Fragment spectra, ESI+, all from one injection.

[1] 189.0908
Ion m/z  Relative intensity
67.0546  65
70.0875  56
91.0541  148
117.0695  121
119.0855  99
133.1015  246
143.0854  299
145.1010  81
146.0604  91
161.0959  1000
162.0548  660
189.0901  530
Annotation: Ion formula C12H13O2+; adduct and structure open. Retention time: 166 s.
Peak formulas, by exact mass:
  189.0901 precursor
  161.0959 C11H13O+ loss of CO
  145.1010 C11H13+ loss of CO2
  143.0854 C11H11+ loss of CH2O2
  133.1015 C10H13+ loss of C2O2
  119.0855 C9H11+ loss of C3H2O2
  117.0695 C9H9+ loss of C3H4O2
  91.0541 C7H7+ loss of C5H6O2
  67.0546 C5H7+ loss of C7H6O2
Possible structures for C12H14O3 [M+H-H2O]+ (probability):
  7-(5-oxocyclopenten-1-yl)hept-5-ynoic acid, O=C(O)CCCC#CCC1=CCCC1=O, p=0.07
  9-butylidene-8,10-dioxatricyclo[4.3.1.01,6]dec-4-en-7-one, CCCC=C1OC(=O)C23C=CCCC12O3, p=0.03
  something else, p=0.90

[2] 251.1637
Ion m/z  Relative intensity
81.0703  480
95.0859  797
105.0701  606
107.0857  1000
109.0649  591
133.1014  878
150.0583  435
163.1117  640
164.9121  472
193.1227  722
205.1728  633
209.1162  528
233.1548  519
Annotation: Ion formula C15H23O3+; adduct and structure open. Retention time: 166 s.
Peak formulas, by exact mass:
  233.1548 C15H21O2+ loss of H2O
  209.1162 C12H17O3+ loss of C3H6
  193.1227 C12H17O2+ loss of C3H6O
  163.1117 C11H15O+ loss of C4H8O2
  133.1014 C10H13+ loss of C5H10O3
  109.0649 C7H9O+ loss of C8H14O2
  107.0857 C8H11+ loss of C7H12O3
  105.0701 C8H9+ loss of C7H14O3
  95.0859 C7H11+ loss of C8H12O3
  81.0703 C6H9+ loss of C9H14O3

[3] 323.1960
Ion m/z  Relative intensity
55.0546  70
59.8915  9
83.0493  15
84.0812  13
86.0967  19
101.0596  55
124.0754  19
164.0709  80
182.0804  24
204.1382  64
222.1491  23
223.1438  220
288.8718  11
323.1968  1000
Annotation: Tentative composition C17H27N2O4+. Retention time: 169 s.
Peak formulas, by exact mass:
  323.1968 precursor
  223.1438 C12H19N2O2+ loss of C5H8O2
  222.1491 C13H20NO2+ loss of C4H7NO2
  204.1382 C13H18NO+ loss of C4H9NO3
  182.0804 C9H12NO3+ loss of C8H15NO
  164.0709 C9H10NO2+ loss of C8H17NO2
  124.0754 C7H10NO+ loss of C10H17NO3
  101.0596 C5H9O2+
  86.0967 C5H12N+
  84.0812 C5H10N+
  83.0493 C5H7O+
  55.0546 C4H7+

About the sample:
Organism: Rattus norvegicus
Acquired on: Q Exactive
Preparation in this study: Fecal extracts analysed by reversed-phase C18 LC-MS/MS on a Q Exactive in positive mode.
Material: feces
Treatment: control diet
Dataset: ONR Primary - Rat - fecal
